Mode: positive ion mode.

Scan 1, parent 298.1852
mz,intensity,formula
59.050,9,C3H7O+
62.982,9,
84.960,27,
87.044,41,C4H7O2+
89.060,50,C4H9O2+
91.054,9,C7H7+
103.039,97,C4H7O3+ (loss of C8H21NO4)
103.075,7,C5H11O2+ (loss of C7H17NO5)
120.081,24,
121.065,13,C8H9O+ (loss of C4H19NO6)
121.086,32,C5H13O3+ (loss of C7H15NO4)
131.058,7,
131.070,34,C6H11O3+ (loss of C6H17NO4)
132.081,9,
133.086,59,
147.065,15,C6H11O4+ (loss of C6H17NO3)
152.057,11,
156.081,7,C11H10N+ (loss of CH18O7)
163.097,10,C7H15O4+ (loss of C5H13NO3)
164.107,8,C10H14NO+ (loss of C2H14O6)
195.060,11,
198.091,7,
207.123,56,C9H19O5+ (loss of C3H9NO2)
212.905,9,
216.102,8,
230.915,7,
234.112,45,
234.952,9,
235.117,50,C10H19O6+ (loss of C2H9NO)
253.128,100,C10H21O7+ (loss of C2H7N)
256.895,8,
262.107,38,
274.904,10,
276.075,14,
280.117,40,
293.000,10,
Best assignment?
Ion formula C12H28NO7+; adduct and structure open. Estimated probability 1.00. It comes off at 0.5 min.

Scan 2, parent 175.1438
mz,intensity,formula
56.965,11,
69.070,25,C5H9+ (loss of C3H10N2O2)
70.065,6,C4H8N+ (loss of C4H11NO2)
72.081,4,C4H10N+ (loss of C4H9NO2)
74.024,10,C2H4NO2+ (loss of C6H15N)
74.060,30,C3H8NO+ (loss of C5H11NO)
84.081,5,C5H10N+ (loss of C3H9NO2)
84.960,17,
86.096,49,C5H12N+ (loss of C3H7NO2)
87.044,27,C4H7O2+ (loss of C4H12N2)
88.076,11,C4H10NO+ (loss of C4H9NO)
97.008,14,
100.991,5,
102.055,80,C4H8NO2+ (loss of C4H11N)
106.992,24,
112.076,42,C6H10NO+ (loss of C2H9NO)
114.091,4,C6H12NO+ (loss of C2H7NO)
125.002,61,
129.102,100,C6H13N2O+ (loss of C2H6O)
130.065,5,
130.086,37,C6H12NO2+ (loss of C2H7N)
158.003,15,
158.118,47,C8H16NO2+ (loss of NH3)
163.963,10,
165.007,4,
175.144,72,precursor
What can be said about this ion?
Ion formula C8H19N2O2+; adduct and structure open. Estimated probability 1.00. It comes off at 0.6 min.

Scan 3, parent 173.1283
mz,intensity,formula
72.045,5,C3H6NO+ (loss of C5H11NO)
72.081,21,C4H10N+ (loss of C4H7NO2)
84.081,6,C5H10N+ (loss of C3H7NO2)
84.960,4,
86.096,10,C5H12N+ (loss of C3H5NO2)
113.107,5,C6H13N2+ (loss of C2H4O2)
114.091,100,C6H12NO+ (*CCCCNC(C)=O)
128.107,7,C7H14NO+ (loss of CH3NO)
131.118,54,C6H15N2O+ (loss of C2H2O)
173.128,10,precursor
Annotation?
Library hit: N-(4-acetamidobutyl)acetamide; C8H16N2O2; [M+H]+; CC(=O)NCCCCNC(C)=O. (Organic acids and derivatives / Carboxylic acids and derivatives). It comes off at 0.5 min.

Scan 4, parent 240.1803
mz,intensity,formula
84.960,14,
86.096,29,
89.060,75,C4H9O2+ (loss of C6H17NO3)
107.070,7,C4H11O3+ (loss of C6H15NO2)
133.086,40,
139.050,5,
151.096,7,C6H15O4+ (loss of C4H11NO)
177.112,8,C8H17O4+ (loss of C2H9NO)
195.123,100,C8H19O5+ (loss of C2H7N)
196.031,8,
Which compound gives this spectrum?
Ion formula C10H26NO5+; adduct and structure open. Likely class: Organooxygen compounds. Estimated probability 0.99. It comes off at 0.4 min.

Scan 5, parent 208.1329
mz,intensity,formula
87.044,10,C4H7O2+ (loss of C8H11N)
89.060,4,
103.039,11,
121.065,100,C8H9O+ (loss of C4H9NO)
163.096,4,
184.969,16,
208.133,9,precursor
What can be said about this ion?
Ion formula C12H18NO2+; adduct and structure open. Estimated probability 1.00. It comes off at 0.6 min.

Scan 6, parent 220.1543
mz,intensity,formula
56.050,4,C3H6N+ (loss of C7H16O4)
72.081,97,C4H10N+ (loss of C6H12O4)
73.084,8,
74.060,12,C3H8NO+ (loss of C7H14O3)
84.081,33,C5H10N+ (loss of C5H12O4)
86.096,12,C5H12N+ (loss of C5H10O4)
88.039,17,C3H6NO2+ (loss of C7H16O2)
98.096,75,C6H12N+ (loss of C4H10O4)
99.100,7,
102.055,9,C4H8NO2+ (loss of C6H14O2)
112.112,31,C7H14N+ (loss of C3H8O4)
115.123,23,
116.107,13,C6H14NO+ (loss of C4H8O3)
126.091,9,C7H12NO+ (loss of C3H10O3)
127.087,4,
128.070,5,
130.086,5,C6H12NO2+ (loss of C4H10O2)
130.123,7,C7H16NO+ (loss of C3H6O3)
133.032,5,
144.102,100,C7H14NO2+ (loss of C3H8O2)
145.106,4,
155.081,7,
156.102,11,C8H14NO2+ (loss of C2H8O2)
158.060,6,
158.118,99,C8H16NO2+ (loss of C2H6O2)
159.121,5,
173.092,6,
173.128,5,
174.095,10,
174.984,5,
175.086,8,
193.064,5,
201.159,6,
202.144,10,C10H20NO3+ (loss of H2O)
Best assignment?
Ion formula C10H22NO4+; adduct and structure open. Estimated probability 0.99. It comes off at 0.4 min.

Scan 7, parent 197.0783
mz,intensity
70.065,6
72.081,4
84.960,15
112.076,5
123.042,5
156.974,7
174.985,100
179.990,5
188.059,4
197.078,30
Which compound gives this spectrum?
No confident match or formula. It comes off at 0.9 min.

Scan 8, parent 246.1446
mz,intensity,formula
56.965,5,
70.065,6,C4H8N+ (loss of C6H12N2O4)
72.081,13,C4H10N+ (loss of C6H10N2O4)
84.081,24,C5H10N+ (loss of C5H10N2O4)
84.960,6,
86.096,100,C5H12N+ (loss of C5H8N2O4)
87.055,24,C3H7N2O+ (loss of C7H13NO3)
88.039,10,C3H6NO2+ (loss of C7H14N2O2)
104.053,6,
115.050,17,C4H7N2O2+ (loss of C6H13NO2)
116.070,11,C5H10NO2+ (loss of C5H10N2O2)
118.086,6,C5H12NO2+ (loss of C5H8N2O2)
121.065,5,C8H9O+ (loss of C2H11N3O3)
129.102,6,C6H13N2O+ (loss of C4H7NO3)
132.102,64,C6H14NO2+ (loss of C4H6N2O2)
141.102,5,C7H13N2O+ (loss of C3H7NO3)
143.118,13,C7H15N2O+ (loss of C3H5NO3)
158.118,6,C8H16NO2+ (loss of C2H4N2O2)
166.086,5,C9H12NO2+ (loss of CH8N2O2)
189.123,13,C8H17N2O3+ (loss of C2H3NO)
199.064,6,
201.007,5,
201.102,4,
201.123,12,C9H17N2O3+ (loss of CH3NO)
217.074,6,
219.018,8,
Annotation?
Likely formula C10H19N3O4 ([M+H]+, ion C10H20N3O4+). Likely class: Carboxylic acids and derivatives. Estimated probability 0.97. It comes off at 0.7 min.
Ranked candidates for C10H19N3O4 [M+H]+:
  Gly-Gly-Ile, CCC(C)C(NC(=O)CNC(=O)CN)C(=O)O (11%)
  Gly-Gly-Leu, CC(C)CC(NC(=O)CNC(=O)CN)C(=O)O (7%)
  none of these (82%)

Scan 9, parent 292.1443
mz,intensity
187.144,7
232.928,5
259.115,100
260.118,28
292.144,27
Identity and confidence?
No confident match or formula. It comes off at 1.0 min.

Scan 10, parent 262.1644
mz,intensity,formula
86.096,9,C5H12N+ (loss of C7H12O5)
112.112,31,C7H14N+ (loss of C5H10O5)
130.123,8,C7H16NO+ (loss of C5H8O4)
158.118,100,C8H16NO2+ (loss of C4H8O3)
244.936,5,
262.164,5,precursor
Which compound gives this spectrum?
Likely formula C12H23NO5 ([M+H]+, ion C12H24NO5+). Likely class: Carboxylic acids and derivatives. Estimated probability 0.91. It comes off at 0.5 min.

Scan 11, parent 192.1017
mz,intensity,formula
56.050,8,C3H6N+ (loss of C8H8O2)
56.965,13,
61.011,6,
72.081,5,C4H10N+ (loss of C7H4O2)
84.960,36,
87.044,22,C4H7O2+ (loss of C7H7N)
98.060,20,C5H8NO+ (loss of C6H6O)
102.970,6,
104.053,27,
105.070,8,C8H9+ (loss of C3H5NO2)
105.963,11,
107.960,25,
111.044,7,C6H7O2+ (loss of C5H7N)
115.023,4,
119.002,6,
120.081,23,C8H10N+ (loss of C3H4O2)
120.981,4,
128.019,5,
129.070,4,C10H9+ (loss of CH5NO2)
133.032,11,
144.065,25,
146.096,100,C10H12N+ (loss of CH2O2)
146.997,6,
147.100,4,
150.058,11,
151.950,6,
156.999,6,
161.958,9,
163.027,6,
164.107,4,C10H14NO+ (loss of CO)
165.007,7,
169.961,5,
170.963,5,
174.112,5,
180.002,5,
192.102,35,precursor
What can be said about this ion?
Ion formula C11H14NO2+; adduct and structure open. Estimated probability 0.98. It comes off at 0.9 min.

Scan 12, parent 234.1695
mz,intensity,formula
74.060,8,C3H8NO+ (loss of C8H16O3)
86.096,9,C5H12N+ (loss of C6H12O4)
102.055,8,C4H8NO2+ (loss of C7H16O2)
112.112,29,C7H14N+ (loss of C4H10O4)
130.123,7,C7H16NO+ (loss of C4H8O3)
158.118,100,C8H16NO2+ (loss of C3H8O2)
What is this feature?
Ion formula C11H24NO4+; adduct and structure open. Likely class: Carboxylic acids and derivatives. Estimated probability 0.99. It comes off at 0.5 min.

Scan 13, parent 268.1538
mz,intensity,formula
110.071,7,
120.081,6,C8H10N+ (loss of C6H12O4)
121.065,69,C8H9O+ (loss of C6H13NO3)
146.096,24,C10H12N+ (loss of C4H10O4)
164.107,100,C10H14NO+ (loss of C4H8O3)
165.111,4,
192.102,53,C11H14NO2+ (loss of C3H8O2)
197.128,7,
244.936,6,
268.154,14,precursor
Identity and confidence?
Likely formula C14H21NO4 ([M+H]+, ion C14H22NO4+). Estimated probability 0.92. It comes off at 1.0 min.

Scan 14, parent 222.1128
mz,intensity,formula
56.965,7,
72.081,7,C4H10N+ (loss of C8H6O3)
84.081,6,C5H10N+ (loss of C7H6O3)
84.960,18,
89.060,12,
99.044,5,C5H7O2+ (loss of C7H9NO)
102.970,6,
110.060,4,C6H8NO+ (loss of C6H8O2)
119.073,6,
120.081,49,C8H10N+ (loss of C4H6O3)
121.065,22,C8H9O+ (loss of C4H7NO2)
130.065,25,C9H8N+ (loss of C3H8O3)
132.044,12,C8H6NO+ (loss of C4H10O2)
132.081,10,C9H10N+ (loss of C3H6O3)
138.055,7,C7H8NO2+ (loss of C5H8O)
144.081,12,C10H10N+ (loss of C2H6O3)
148.075,11,C9H10NO+ (loss of C3H6O2)
148.112,6,C10H14N+ (loss of C2H2O3)
158.060,10,C10H8NO+ (loss of C2H8O2)
158.097,18,C11H12N+ (loss of CH2O2 + H2O)
159.121,7,
164.107,15,C10H14NO+ (loss of C2H2O2)
174.985,17,
175.984,5,
176.071,34,C10H10NO2+ (loss of C2H6O)
176.107,100,C11H14NO+ (loss of CH2O2)
176.981,43,
177.110,4,
184.969,4,
194.118,5,C11H16NO2+ (loss of CO)
194.991,8,
198.000,6,
198.968,8,
198.985,4,
199.996,37,
222.113,17,precursor
Identity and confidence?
Likely formula C12H15NO3 ([M+H]+, ion C12H16NO3+). Estimated probability 0.95. It comes off at 0.6 min.

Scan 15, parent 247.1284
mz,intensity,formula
56.050,6,C3H6N+ (loss of C7H13NO5)
60.045,5,C2H6NO+ (loss of C8H13NO4)
70.065,6,C4H8N+ (loss of C6H11NO5)
72.081,16,C4H10N+ (loss of C6H9NO5)
84.081,14,C5H10N+ (loss of C5H9NO5)
84.960,7,
86.096,100,C5H12N+ (loss of C5H7NO5)
87.055,11,C3H7N2O+ (loss of C7H12O4)
87.100,5,
88.039,28,C3H6NO2+ (loss of C7H13NO3)
102.055,5,C4H8NO2+ (loss of C6H11NO3)
104.053,16,
110.024,5,C5H4NO2+ (loss of C5H15NO3)
115.050,10,C4H7N2O2+ (loss of C6H12O3)
116.071,24,C5H10NO2+ (loss of C5H9NO3)
118.086,14,C5H12NO2+ (loss of C5H7NO3)
132.102,76,C6H14NO2+ (loss of C4H5NO3)
133.105,4,
141.102,15,C7H13N2O+ (loss of C3H6O4)
143.118,8,C7H15N2O+ (loss of C3H4O4)
166.086,17,C9H12NO2+ (loss of CH7NO3)
183.113,7,C9H15N2O2+ (loss of CH2O2 + H2O)
187.108,10,C8H15N2O3+ (loss of C2H4O2)
189.124,7,C8H17N2O3+ (loss of C2H2O2)
201.007,5,
201.103,6,
201.123,36,C9H17N2O3+ (loss of CH2O2)
212.092,15,C10H14NO4+ (loss of H2O + NH3)
215.089,17,
219.018,6,
224.927,4,
229.119,5,C10H17N2O4+ (loss of H2O)
Annotation?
Likely formula C10H18N2O5 ([M+H]+, ion C10H19N2O5+). Likely class: Carboxylic acids and derivatives. Estimated probability 0.95. It comes off at 0.7 min.
Ranked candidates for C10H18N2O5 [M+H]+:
  Asp-Ile, CCC(C)C(NC(=O)C(N)CC(=O)O)C(=O)O (16%)
  aspartylleucine, CC(C)CC(NC(=O)C(N)CC(=O)O)C(=O)O (10%)
  none of these (74%)

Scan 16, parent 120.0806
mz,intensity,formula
91.054,13,C7H7+ (loss of CH3N)
93.070,25,C7H9+ (loss of HCN)
95.049,6,
103.054,39,C8H7+ (loss of NH3)
120.081,100,precursor
Which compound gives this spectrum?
Ion formula C8H10N+; adduct and structure open. Estimated probability 1.00. It comes off at 0.4 min.

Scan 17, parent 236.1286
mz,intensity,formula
55.935,10,
87.044,12,C4H7O2+ (loss of C9H11NO)
87.068,4,
89.060,8,
103.039,15,C4H7O3+ (loss of C9H11N)
119.073,19,C8H9N+•
120.081,8,C8H10N+ (loss of C5H8O3)
132.081,10,C9H10N+ (loss of C4H8O3)
146.096,14,C10H12N+ (loss of C3H6O3)
169.933,5,
172.112,11,C12H14N+ (loss of CH2O2 + H2O)
178.086,5,C10H12NO2+ (loss of C3H6O)
183.912,9,
190.122,100,C12H16NO+ (loss of CH2O2)
191.126,6,
192.102,17,C11H14NO2+ (loss of C2H4O)
201.922,8,
203.938,6,
212.964,11,
213.923,36,
231.933,5,
236.128,17,precursor
Identity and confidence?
Likely formula C13H17NO3 ([M+H]+, ion C13H18NO3+). Likely class: Carboxylic acids and derivatives. Estimated probability 0.97. It comes off at 0.8 min.
Ranked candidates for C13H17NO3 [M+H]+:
  CC(=O)C(C)NC(Cc1ccccc1)C(=O)O (in silico) (11%)
  none of these (89%)

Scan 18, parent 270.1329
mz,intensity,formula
70.065,6,C4H8N+
89.060,7,C4H9O2+ (loss of C9H11NO3)
103.039,12,C4H7O3+ (loss of C9H13NO2)
121.065,100,C8H9O+ (loss of C5H11NO4)
122.068,5,
127.036,6,
127.086,7,
132.065,14,C5H10NO3+ (loss of C8H10O2)
133.086,6,
166.084,6,
186.994,7,
208.097,4,C11H14NO3+ (loss of C2H6O2)
213.010,21,
235.117,4,
252.123,80,C13H18NO4+ (loss of H2O)
253.127,8,
270.132,12,precursor
Identity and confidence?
Likely formula C13H19NO5 ([M+H]+, ion C13H20NO5+). Estimated probability 0.93. It comes off at 0.4 min.

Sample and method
Species: Homo sapiens
Instrument: Q Exactive
Study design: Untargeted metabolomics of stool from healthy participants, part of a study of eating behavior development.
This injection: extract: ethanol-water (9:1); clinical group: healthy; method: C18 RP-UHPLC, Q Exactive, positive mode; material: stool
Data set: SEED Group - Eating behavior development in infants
Keywords: Metabolomics
Repository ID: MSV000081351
